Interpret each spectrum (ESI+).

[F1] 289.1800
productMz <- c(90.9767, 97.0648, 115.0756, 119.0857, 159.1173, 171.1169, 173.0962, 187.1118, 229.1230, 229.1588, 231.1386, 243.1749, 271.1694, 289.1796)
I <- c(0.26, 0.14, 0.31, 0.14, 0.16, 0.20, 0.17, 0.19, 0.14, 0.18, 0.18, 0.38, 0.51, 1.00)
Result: Ion formula C18H25O3+; adduct and structure open. RT 535 s.
Peak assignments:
- 289.1796 precursor
- 271.1694 C18H23O2+ (loss of H2O)
- 243.1749 C17H23O+ (loss of CH2O2)
- 231.1386 C15H19O2+ (loss of C3H6O)
- 229.1588 C16H21O+ (loss of C2H4O2)
- 229.1230 C15H17O2+ (loss of C3H8O)
- 187.1118 C13H15O+ (loss of C5H10O2)
- 173.0962 C12H13O+ (loss of C6H12O2)
- 171.1169 C13H15+ (loss of C5H10O3)
- 159.1173 C12H15+ (loss of C6H10O3)
- 119.0857 C9H11+ (loss of C9H14O3)
- 115.0756 C6H11O2+ (loss of C12H14O)
- 97.0648 C6H9O+ (loss of C12H16O2)

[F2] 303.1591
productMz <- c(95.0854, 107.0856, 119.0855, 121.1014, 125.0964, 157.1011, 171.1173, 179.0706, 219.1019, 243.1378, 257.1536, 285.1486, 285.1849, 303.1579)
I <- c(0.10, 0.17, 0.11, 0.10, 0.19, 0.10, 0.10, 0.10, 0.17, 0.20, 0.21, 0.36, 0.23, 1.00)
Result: Ion formula C18H23O4+; adduct and structure open. RT 535 s.
Peak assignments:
- 303.1579 precursor
- 285.1486 C18H21O3+ (loss of H2O)
- 257.1536 C17H21O2+ (loss of CH2O2)
- 243.1378 C16H19O2+ (loss of C2H4O2)
- 219.1019 C13H15O3+ (loss of C5H8O)
- 179.0706 C10H11O3+ (loss of C8H12O)
- 171.1173 C13H15+ (loss of C5H8O4)
- 157.1011 C12H13+ (loss of C6H10O4)
- 125.0964 C8H13O+ (loss of C10H10O3)
- 121.1014 C9H13+ (loss of C9H10O4)
- 119.0855 C9H11+ (loss of C9H12O4)
- 107.0856 C8H11+ (loss of C10H12O4)
- 95.0854 C7H11+

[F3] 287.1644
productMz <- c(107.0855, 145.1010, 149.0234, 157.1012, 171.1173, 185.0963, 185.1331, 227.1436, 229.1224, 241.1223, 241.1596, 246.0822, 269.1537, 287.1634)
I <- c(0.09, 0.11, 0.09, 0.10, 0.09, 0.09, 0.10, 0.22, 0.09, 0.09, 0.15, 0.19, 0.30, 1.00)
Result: Ion formula C18H23O3+; adduct and structure open. RT 537 s.
Peak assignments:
- 287.1634 precursor
- 269.1537 C18H21O2+ (loss of H2O)
- 241.1596 C17H21O+ (loss of CH2O2)
- 241.1223 C16H17O2+ (loss of C2H6O)
- 229.1224 C15H17O2+ (loss of C3H6O)
- 227.1436 C16H19O+ (loss of C2H4O2)
- 185.1331 C14H17+ (loss of C4H6O3)
- 185.0963 C13H13O+ (loss of C5H10O2)
- 171.1173 C13H15+ (loss of C5H8O3)
- 157.1012 C12H13+ (loss of C6H10O3)
- 149.0234 C8H5O3+ (loss of C10H18)
- 145.1010 C11H13+ (loss of C7H10O3)
- 107.0855 C8H11+ (loss of C10H12O3)

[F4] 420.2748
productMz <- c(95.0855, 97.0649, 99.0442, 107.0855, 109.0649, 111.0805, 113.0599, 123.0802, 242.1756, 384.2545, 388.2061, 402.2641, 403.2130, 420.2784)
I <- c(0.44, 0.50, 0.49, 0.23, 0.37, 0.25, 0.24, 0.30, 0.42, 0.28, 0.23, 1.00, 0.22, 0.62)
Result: No confident match or formula. RT 537 s.

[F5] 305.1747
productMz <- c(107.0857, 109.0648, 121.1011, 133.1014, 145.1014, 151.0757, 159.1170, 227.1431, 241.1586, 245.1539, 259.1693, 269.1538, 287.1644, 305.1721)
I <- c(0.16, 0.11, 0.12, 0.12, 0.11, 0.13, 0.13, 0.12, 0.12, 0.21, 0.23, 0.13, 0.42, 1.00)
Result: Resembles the [M+H]+ spectrum of Psilostachyin B (C=C1C(=O)OC2C1CCC(C)=C1CCC(=O)OC12C, m/z 263.1278); the precursor differs by +C3H6. Likely C18H24O4, observed as [M+H]+. The formula is firmer than the structure. RT 538 s.
Peak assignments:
- 305.1721 precursor
- 287.1644 C18H23O3+ (loss of H2O)
- 269.1538 C18H21O2+ (loss of 2 H2O)
- 259.1693 C17H23O2+ (loss of CH2O2)
- 245.1539 C16H21O2+ (loss of C2H4O2)
- 241.1586 C17H21O+ (loss of CH2O2 + H2O)
- 227.1431 C16H19O+ (loss of C2H6O3)
- 159.1170 C12H15+ (loss of C6H10O4)
- 145.1014 C11H13+ (loss of C7H12O4)
- 133.1014 C10H13+ (loss of C8H12O4)
- 121.1011 C9H13+ (loss of C9H12O4)
- 107.0857 C8H11+ (loss of C10H14O4)

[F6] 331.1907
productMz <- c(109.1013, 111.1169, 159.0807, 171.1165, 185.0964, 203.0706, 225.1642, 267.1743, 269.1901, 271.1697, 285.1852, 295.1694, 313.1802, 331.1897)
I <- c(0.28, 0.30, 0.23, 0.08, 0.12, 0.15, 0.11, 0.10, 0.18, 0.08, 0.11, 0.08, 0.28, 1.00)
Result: Ion formula C20H27O4+; adduct and structure open. RT 539 s.
Peak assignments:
- 331.1897 precursor
- 313.1802 C20H25O3+ (loss of H2O)
- 295.1694 C20H23O2+ (loss of 2 H2O)
- 285.1852 C19H25O2+ (loss of CH2O2)
- 271.1697 C18H23O2+ (loss of C2H4O2)
- 269.1901 C19H25O+ (loss of CH2O3)
- 267.1743 C19H23O+ (loss of CH2O2 + H2O)
- 225.1642 C17H21+ (loss of C3H6O4)
- 203.0706 C12H11O3+ (loss of C8H16O)
- 185.0964 C13H13O+ (loss of C7H14O3)
- 171.1165 C13H15+ (loss of C7H12O4)
- 159.0807 C11H11O+ (loss of C9H16O3)
- 111.1169 C8H15+
- 109.1013 C8H13+

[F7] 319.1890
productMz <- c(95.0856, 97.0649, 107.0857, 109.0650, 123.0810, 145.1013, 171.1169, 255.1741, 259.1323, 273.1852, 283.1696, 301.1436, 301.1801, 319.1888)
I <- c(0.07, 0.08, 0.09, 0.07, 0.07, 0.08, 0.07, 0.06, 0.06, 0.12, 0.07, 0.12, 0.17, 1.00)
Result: Ion formula C19H27O4+; adduct and structure open. RT 539 s.
Peak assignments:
- 319.1888 precursor
- 301.1801 C19H25O3+ (loss of H2O)
- 283.1696 C19H23O2+ (loss of 2 H2O)
- 273.1852 C18H25O2+ (loss of CH2O2)
- 259.1323 C16H19O3+ (loss of C3H8O)
- 255.1741 C18H23O+ (loss of CH2O2 + H2O)
- 171.1169 C13H15+ (loss of C6H12O4)
- 145.1013 C11H13+ (loss of C8H14O4)
- 109.0650 C7H9O+
- 107.0857 C8H11+
- 97.0649 C6H9O+
- 95.0856 C7H11+

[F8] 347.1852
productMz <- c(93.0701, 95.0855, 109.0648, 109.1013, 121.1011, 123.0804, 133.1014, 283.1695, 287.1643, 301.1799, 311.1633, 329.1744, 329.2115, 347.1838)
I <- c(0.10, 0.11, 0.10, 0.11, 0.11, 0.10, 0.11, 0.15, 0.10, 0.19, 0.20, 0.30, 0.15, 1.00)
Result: Ion formula C20H27O5+; adduct and structure open. RT 540 s.
Peak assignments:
- 347.1838 precursor
- 329.1744 C20H25O4+ (loss of H2O)
- 311.1633 C20H23O3+ (loss of 2 H2O)
- 301.1799 C19H25O3+ (loss of CH2O2)
- 287.1643 C18H23O3+ (loss of C2H4O2)
- 283.1695 C19H23O2+ (loss of CH2O2 + H2O)
- 133.1014 C10H13+
- 121.1011 C9H13+
- 109.1013 C8H13+
- 109.0648 C7H9O+
- 95.0855 C7H11+
- 93.0701 C7H9+

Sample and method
Source given for the study: environmental samples
Instrument: Q Exactive
Run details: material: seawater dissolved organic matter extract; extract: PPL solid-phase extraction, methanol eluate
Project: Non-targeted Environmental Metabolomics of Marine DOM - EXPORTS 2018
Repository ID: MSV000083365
